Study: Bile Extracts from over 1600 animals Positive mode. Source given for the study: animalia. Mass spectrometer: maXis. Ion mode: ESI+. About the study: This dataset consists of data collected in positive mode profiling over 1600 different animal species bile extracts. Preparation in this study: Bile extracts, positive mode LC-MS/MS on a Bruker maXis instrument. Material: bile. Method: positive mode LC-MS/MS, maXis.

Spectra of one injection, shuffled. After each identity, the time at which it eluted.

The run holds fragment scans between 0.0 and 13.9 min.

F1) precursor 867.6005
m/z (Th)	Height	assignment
445.2919	100
443.3114	38	C26H44NaO4+
446.2950	30
473.3230	16
444.3124	13
367.2982	9
369.2774	9
463.3019	6
387.2867	6
385.3064	5	C24H42NaO2+
397.3102	5
474.3244	5
395.2932	4
F2) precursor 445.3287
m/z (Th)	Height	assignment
427.3186	100	C28H43O3+ loss of H2O
428.3244	30
443.2763	29
159.1185	28	C12H15+
227.1796	26	C17H23+
145.1046	26
213.1649	25	C16H21+
255.2121	24	C19H27+ loss of C9H18O4
253.1942	20	C19H25+ loss of C9H20O4
199.1498	18	C15H19+
187.1482	17	C14H19+
173.1353	16	C13H17+
171.1206	13
241.1936	13	C18H25+
F3) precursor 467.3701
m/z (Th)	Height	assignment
413.3387	100	C28H45O2+ loss of 3 H2O
213.1639	31	C16H21+
414.3416	26
227.1787	26	C17H23+
253.1962	24	C19H25+
159.1213	19
147.1183	18	C11H15+
215.1771	18
145.1013	16	C11H13+
255.2091	16	C19H27+
187.1484	15	C14H19+
133.1028	15	C10H13+
184.0738	14
173.1347	13	C13H17+
F4) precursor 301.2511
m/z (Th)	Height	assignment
283.2408	100	C21H31+ loss of H2O
173.1330	43	C13H17+ loss of C8H16O
201.1629	38	C15H21+ loss of C6H12O
284.2467	24
199.1520	23
227.1808	16	C17H23+ loss of C4H10O
187.1509	13	C14H19+ loss of C7H14O
159.1180	13	C12H15+ loss of C9H18O
175.1494	12	C13H19+ loss of C8H14O
213.1676	11
145.1021	10	C11H13+ loss of C10H20O
215.1859	10
189.1668	10	C14H21+ loss of C7H12O
239.1835	9
F5) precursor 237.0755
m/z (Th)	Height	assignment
191.0703	100	C11H11O3+ loss of CH2O2
192.0788	34
163.0796	30
179.0701	20	C10H11O3+ loss of C2H2O2
137.0636	14
135.0451	13	C8H7O2+ loss of C4H6O3
151.0753	12	C9H11O2+ loss of C3H2O3
115.0548	10	C9H7+ loss of C3H6O5
121.0700	10
117.0691	9	C9H9+ loss of C3H4O5
193.1219	9
95.0903	8
109.0702	8
164.0788	8
F6) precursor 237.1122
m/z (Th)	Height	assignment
195.1019	100	C11H15O3+ loss of C2H2O
139.0403	51	C7H7O3+ loss of C6H10O
125.0251	31	C6H5O3+ loss of C7H12O
196.1041	16
121.0300	10	C7H5O2+ loss of C6H12O2
191.1089	6	C12H15O2+ loss of CH2O2
140.0464	5
F7) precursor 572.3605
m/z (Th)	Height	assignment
518.3279	100	C30H48NO4S+ loss of 3 H2O
393.3143	56	C28H41O+ loss of C2H13NO6S
519.3307	38
253.1940	30	C19H25+
264.1250	27
145.1039	25	C8H17S+
255.2105	23	C19H27+
213.1664	22
159.1201	20	C9H19S+
227.1798	19	C17H23+
394.3191	19
241.1932	17	C18H25+
126.0253	15
199.1494	14	C15H19+
F8) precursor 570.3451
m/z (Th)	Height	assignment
253.1945	100	C19H25+
516.3134	61	C30H46NO4S+ loss of 3 H2O
262.1095	48
271.2033	44
391.2967	41	C28H39O+ loss of C2H13NO6S
209.1318	24	C16H17+
255.2094	23	C19H27+
264.1208	22
126.0251	22
211.1442	22
145.1027	21	C11H13+
251.1752	20
109.1051	19
534.3222	17	C30H48NO5S+ loss of 2 H2O
F9) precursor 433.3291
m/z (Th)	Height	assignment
397.3059	100
213.1641	44	C16H21+
398.3094	27
161.1349	17	C12H17+
227.1809	17	C17H23+
159.1186	17	C12H15+
241.1935	14	C18H25+ loss of C9H20O4
145.1035	14	C11H13+
133.1045	13
215.1788	12	C16H23+
255.2090	12	C19H27+ loss of C8H18O4
249.1847	12	C16H25O2+ loss of C11H20O2
175.1491	12	C13H19+
173.1337	11	C13H17+
F10) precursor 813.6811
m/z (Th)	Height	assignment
184.0737	100	C5H15NO4P+
200.9567	11
185.0765	10
F11) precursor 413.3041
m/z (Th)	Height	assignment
395.2931	100	C27H39O2+ loss of H2O
145.1035	53	C11H13+
159.1192	48	C12H15+
211.1479	47	C16H19+
197.1310	45	C15H17+
213.1599	44
253.1961	34	C19H25+ loss of C8H16O3
225.1619	31
199.1499	30	C15H19+
397.3003	30
252.1864	30
396.2970	30
173.1318	30	C13H17+
157.1021	30	C12H13+
F12) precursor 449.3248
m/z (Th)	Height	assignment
395.2919	100	C27H39O2+ loss of 3 H2O
413.3000	54
253.1930	36
213.1652	33	C16H21+
396.2959	32
145.1040	13
197.1342	13	C15H17+
159.1165	13	C12H15+
252.1853	13
414.3044	13
171.1192	12	C13H15+
233.1514	12
157.1015	12	C12H13+
239.1787	11	C18H23+
F13) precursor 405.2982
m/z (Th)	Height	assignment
369.2773	100	C25H37O2+ loss of 2 H2O
213.1641	54	C16H21+ loss of C9H20O4
199.1474	34	C15H19+
159.1189	33	C12H15+
227.1441	32
337.2506	30	C24H33O+ loss of CH8O3
145.1030	30	C11H13+
227.1777	25	C17H23+ loss of C8H18O4
147.1186	22	C11H15+
241.1958	22	C18H25+ loss of C7H16O4
370.2772	22
185.1331	21	C14H17+
319.2374	18
133.1035	17	C10H13+

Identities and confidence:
F1 (867.6005): Composition C50H84NaO10+; not identified further. Likely class: Steroids and steroid derivatives. Elutes at 342 s.
F2 (445.3287): Likely formula C28H48O6 ([M+H-2H2O]+, ion C28H45O4+). Likely class: Steroids and steroid derivatives. Elutes at 317 s.
F3 (467.3701): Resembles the [M+H]+ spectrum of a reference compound (COC(=O)C(C)=CCCC(C)C1CCC2C3C(O)CC4CC(O)CCC4(C)C3CC(O)C12C, m/z 463.3418); the precursor differs by +H4. Ion C28H51O5+, neutral C28H50O5. Probably four more hydrogens; the site is not known. The link is tentative. Elutes at 323 s.
F4 (301.2511): Composition C21H33O+; not identified further. Elutes at 334 s.
F5 (237.0755): Composition C12H13O5+; not identified further. Elutes at 231 s.
Possible structures for C12H12O5 [M+H]+ (probability): 0.27 Radicinin, CC=Cc1cc2c(c(=O)o1)C(=O)C(O)C(C)O2; 0.73 not listed
F6 (237.1122): Formula C13H16O4 ([M+H]+), rings plus double bonds: 6. No structure assigned. Elutes at 288 s.
F7 (572.3605): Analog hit: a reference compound | CC(CCC(O)C(C)C(=O)NCCS(=O)(=O)O)C1CCC2C3C(O)CC4CC(O)CCC4(C)C3CC(O)C12C | [M+H-H2O]+ | delta +16.0313 | +CH4. Ion formula C30H54NO7S+. The formula is firmer than the structure. Elutes at 310 s.
F8 (570.3451): Likely formula C30H51NO7S ([M+H]+, ion C30H52NO7S+). Likely class: Steroids and steroid derivatives. Elutes at 293 s.
F9 (433.3291): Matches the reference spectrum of trihydroxycholestanoic acid. Formula C27H46O5, ion [M+H-H2O]+, structure CC(CCCC(C)C1CCC2C3C(O)CC4CC(O)CCC4(C)C3CC(O)C12C)C(=O)O. Isomers are not excluded. (Lipids and lipid-like molecules / Steroids and steroid derivatives). Elutes at 347 s.
F10 (813.6811): Likely formula C47H93N2O6P ([M+H]+, ion C47H94N2O6P+). Likely class: Sphingolipids. Elutes at 523 s.
F11 (413.3041): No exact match. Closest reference: trihydroxycholestanoic acid, CC(CCCC(C)C1CCC2C3C(O)CC4CC(O)CCC4(C)C3CC(O)C12C)C(=O)O ([M+H-2H2O]+ 415.3207), shifted by -2.0157 (-H2). That gives C27H41O3+. The scaffold is a hypothesis. Elutes at 370 s.
F12 (449.3248): Composition C27H45O5+; not identified further. Likely class: Steroids and steroid derivatives. Elutes at 327 s.
Possible structures (probability): 0.13 CC(CCCC(C)C1C(O)CC2C3C(O)CC4CC(O)CCC4(C)C3CC(O)C21C)C(=O)O as [M+H-H2O]+; 0.04 C=CCC1C(O)C2C(CC(O)C3(C)C(C(C)CCC(=O)O)CCC23)C2(C)CCC(O)CC12 as [M+H]+; 0.83 not listed
F13 (405.2982): Composition C25H41O4+; not identified further. Likely class: Steroids and steroid derivatives. Elutes at 339 s.
